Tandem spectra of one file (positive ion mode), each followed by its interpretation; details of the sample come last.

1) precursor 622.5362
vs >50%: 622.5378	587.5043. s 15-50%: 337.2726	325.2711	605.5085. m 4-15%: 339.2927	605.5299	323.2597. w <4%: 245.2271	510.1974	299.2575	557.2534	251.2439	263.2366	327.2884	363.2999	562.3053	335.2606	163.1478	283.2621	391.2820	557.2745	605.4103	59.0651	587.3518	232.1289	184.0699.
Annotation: Best ion formula, uncertain: C38H72NO5+. Observed at 7.4 min.

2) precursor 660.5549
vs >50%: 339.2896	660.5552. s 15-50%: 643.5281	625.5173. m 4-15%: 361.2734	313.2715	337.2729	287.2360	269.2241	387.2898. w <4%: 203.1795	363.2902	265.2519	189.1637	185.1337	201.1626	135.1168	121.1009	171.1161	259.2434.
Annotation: Main product ions: 643.5281 C41H71O5+, 625.5173 C41H69O4+, 361.2734 C23H37O3+, 339.2896 C21H39O3+, 337.2729 C21H37O3+, 287.2360 C20H31O+. DG 38:5, C41H70O5, [M+NH4]+; diacylglycerol by its class-specific fragments. Only the total of carbons and double bonds is known. Observed at 7.6 min.

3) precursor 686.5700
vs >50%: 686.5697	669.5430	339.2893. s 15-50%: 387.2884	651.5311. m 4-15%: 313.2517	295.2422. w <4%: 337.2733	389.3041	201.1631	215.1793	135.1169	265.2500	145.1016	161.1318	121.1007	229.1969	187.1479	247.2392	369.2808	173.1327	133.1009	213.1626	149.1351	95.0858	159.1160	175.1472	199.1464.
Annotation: Assigned ions: 669.5430 C43H73O5+, 339.2893 C21H39O3+. Head-group and chain ions give diacylglycerol: DG 18:1_22:5, C43H72O5, [M+NH4]+. Observed at 7.7 min.

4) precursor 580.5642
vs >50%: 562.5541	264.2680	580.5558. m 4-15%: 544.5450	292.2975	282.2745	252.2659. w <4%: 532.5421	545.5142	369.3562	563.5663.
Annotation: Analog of Cer 35:1;O2; mass difference +28.0313, +C2H4. Ion C37H74NO3+, neutral C37H73NO3. Most simply C2H4 more (chain two carbons longer, or two methyls), position undetermined. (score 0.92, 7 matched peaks). Observed at 7.7 min.

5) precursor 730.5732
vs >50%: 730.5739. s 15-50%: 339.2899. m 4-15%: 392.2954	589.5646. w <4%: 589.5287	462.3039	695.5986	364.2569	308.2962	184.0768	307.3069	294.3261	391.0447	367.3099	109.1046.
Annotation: Composition C41H81NO7P+; not identified further. Likely class: Glycerophospholipids. Observed at 7.7 min.

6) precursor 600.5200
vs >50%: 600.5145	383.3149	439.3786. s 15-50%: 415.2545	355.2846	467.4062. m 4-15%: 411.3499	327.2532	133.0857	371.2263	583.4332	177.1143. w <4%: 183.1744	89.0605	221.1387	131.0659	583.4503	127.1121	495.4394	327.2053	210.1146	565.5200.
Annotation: Assigned ions: 439.3786 C27H51O4+, 411.3499 C25H47O4+, 383.3149 C23H43O4+, 355.2846 C21H39O4+, 327.2532 C19H35O4+, 183.1744 C12H23O+. [M+NH4]+ of TG 32:0, C35H66O6 (rule-based lipid annotation). Observed at 7.8 min.

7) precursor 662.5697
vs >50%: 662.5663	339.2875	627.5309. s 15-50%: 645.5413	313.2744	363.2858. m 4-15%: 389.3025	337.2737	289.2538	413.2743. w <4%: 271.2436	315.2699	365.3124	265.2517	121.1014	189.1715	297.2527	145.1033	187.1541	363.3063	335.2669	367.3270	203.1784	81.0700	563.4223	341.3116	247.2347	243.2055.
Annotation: DG 38:4, C41H72O5, [M+NH4]+; diacylglycerol by its class-specific fragments. Observed at 7.9 min.

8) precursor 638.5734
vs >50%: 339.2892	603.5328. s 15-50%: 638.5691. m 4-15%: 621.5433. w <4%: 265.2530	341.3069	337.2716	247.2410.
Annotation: Likely formula C39H72O5 ([M+NH4]+, ion C39H76NO5+). Likely class: Glycerolipids. Observed at 8.0 min.

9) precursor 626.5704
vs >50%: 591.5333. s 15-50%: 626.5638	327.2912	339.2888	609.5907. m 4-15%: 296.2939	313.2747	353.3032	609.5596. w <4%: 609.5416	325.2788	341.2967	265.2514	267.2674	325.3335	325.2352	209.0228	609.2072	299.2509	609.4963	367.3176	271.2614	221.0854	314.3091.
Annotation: Level 3: DG 17:0_18:1 | C38H72O5 | [M+NH4]+. Observed at 8.2 min.

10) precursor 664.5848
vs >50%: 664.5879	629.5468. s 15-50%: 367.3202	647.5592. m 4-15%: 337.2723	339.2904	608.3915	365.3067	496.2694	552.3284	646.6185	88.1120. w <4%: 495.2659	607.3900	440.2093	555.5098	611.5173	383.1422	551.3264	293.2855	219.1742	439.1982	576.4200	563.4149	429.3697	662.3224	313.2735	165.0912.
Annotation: Fragments: 647.5592 C41H75O5+, 367.3202 C23H43O3+. Fragments are those of a diacylglycerol. Mass fits DG 38:3, C41H74O5, as [M+NH4]+. Observed at 8.2 min.

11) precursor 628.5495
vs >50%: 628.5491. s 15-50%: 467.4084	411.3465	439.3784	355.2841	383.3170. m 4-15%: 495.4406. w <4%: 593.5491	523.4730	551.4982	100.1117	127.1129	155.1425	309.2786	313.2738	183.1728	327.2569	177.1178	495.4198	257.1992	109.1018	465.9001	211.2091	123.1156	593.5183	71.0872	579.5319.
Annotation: Assigned ions: 467.4084 C29H55O4+, 411.3465 C25H47O4+. [M+NH4]+ of TG 34:0, C37H70O6 (rule-based lipid annotation). Observed at 8.3 min.

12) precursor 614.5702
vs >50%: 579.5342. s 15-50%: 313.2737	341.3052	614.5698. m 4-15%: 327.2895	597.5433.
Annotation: [M+NH4]+ of DG 34:0, C37H72O5 (rule-based lipid annotation). Observed at 8.4 min.

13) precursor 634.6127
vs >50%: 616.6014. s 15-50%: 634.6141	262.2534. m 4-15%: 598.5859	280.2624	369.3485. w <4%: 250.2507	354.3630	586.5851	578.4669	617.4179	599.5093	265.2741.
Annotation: Assigned ions: 616.6014 C41H78NO2+, 280.2624 C18H34NO+, 262.2534 C18H32N+. Likely formula C41H79NO3 ([M+H]+, ion C41H80NO3+). Observed at 8.4 min.

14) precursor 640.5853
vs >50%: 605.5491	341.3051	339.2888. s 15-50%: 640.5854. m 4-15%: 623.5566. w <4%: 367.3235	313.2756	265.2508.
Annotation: Lipid: DG 18:0_18:1 (C39H74O5, [M+NH4]+). Double-bond positions are not determined. Observed at 8.4 min.

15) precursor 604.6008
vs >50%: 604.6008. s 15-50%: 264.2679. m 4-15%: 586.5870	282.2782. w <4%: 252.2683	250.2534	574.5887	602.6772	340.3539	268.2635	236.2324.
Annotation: Composition C40H78NO2+; not identified further. Likely class: Sphingolipids. Observed at 8.4 min.

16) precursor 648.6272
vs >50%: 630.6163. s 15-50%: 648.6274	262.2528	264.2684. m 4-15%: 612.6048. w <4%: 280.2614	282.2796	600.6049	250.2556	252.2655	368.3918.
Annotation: Composition C42H82NO3+; not identified further. Likely class: Sphingolipids. Observed at 8.5 min.

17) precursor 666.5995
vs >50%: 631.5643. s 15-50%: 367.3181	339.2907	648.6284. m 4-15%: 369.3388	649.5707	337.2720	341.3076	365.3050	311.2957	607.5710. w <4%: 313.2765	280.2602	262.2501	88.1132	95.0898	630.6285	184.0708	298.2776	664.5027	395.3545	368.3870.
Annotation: diacylglycerol; DG 38:2; C41H76O5; [M+NH4]+. Only the total of carbons and double bonds is known. Observed at 8.5 min.

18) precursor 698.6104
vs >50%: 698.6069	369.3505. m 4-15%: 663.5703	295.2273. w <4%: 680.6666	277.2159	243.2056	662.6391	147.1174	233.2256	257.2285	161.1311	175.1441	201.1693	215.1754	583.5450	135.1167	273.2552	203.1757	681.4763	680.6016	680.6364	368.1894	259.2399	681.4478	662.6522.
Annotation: Likely formula C45H76O4 ([M+NH4]+, ion C45H80NO4+). Likely class: Steroids and steroid derivatives. Observed at 8.5 min.

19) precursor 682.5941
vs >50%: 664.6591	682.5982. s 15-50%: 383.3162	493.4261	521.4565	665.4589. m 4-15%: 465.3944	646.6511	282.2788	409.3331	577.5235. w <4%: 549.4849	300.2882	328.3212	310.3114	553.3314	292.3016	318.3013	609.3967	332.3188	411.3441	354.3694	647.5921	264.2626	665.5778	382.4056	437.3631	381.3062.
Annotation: Lipid: TG 38:1 (C41H76O6, [M+NH4]+). Observed at 8.8 min.

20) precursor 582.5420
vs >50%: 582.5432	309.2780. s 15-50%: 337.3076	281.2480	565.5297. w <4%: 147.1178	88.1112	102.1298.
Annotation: Main product ions: 309.2780 C20H37O2+, 281.2480 C18H33O2+. Likely formula C36H68O4 ([M+NH4]+, ion C36H72NO4+). Observed at 9.0 min.

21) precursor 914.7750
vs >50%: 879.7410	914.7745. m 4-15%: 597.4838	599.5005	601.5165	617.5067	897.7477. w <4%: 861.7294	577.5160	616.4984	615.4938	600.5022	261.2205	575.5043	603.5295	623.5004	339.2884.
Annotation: Level 3: C57H100O7 | [M+NH4]+ | TG 54:5;O or isomer. Only the total of carbons and double bonds is known. Compound class: triacylglycerol. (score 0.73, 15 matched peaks). Observed at 9.1 min.

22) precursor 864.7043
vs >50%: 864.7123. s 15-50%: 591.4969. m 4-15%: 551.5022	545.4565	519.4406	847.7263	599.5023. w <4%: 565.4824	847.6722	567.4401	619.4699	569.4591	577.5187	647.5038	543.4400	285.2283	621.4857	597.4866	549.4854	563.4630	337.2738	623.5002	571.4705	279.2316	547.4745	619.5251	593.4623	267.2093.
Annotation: Best ion formula, uncertain: C55H94NO6+. Observed at 9.5 min.

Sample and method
Organism: Rattus norvegicus
This injection: treatment: untrained control; method: RP LC-QTOF; strain: high capacity runner (HCR); material: plasma; time: 126 week of age; sex: Male
Dataset: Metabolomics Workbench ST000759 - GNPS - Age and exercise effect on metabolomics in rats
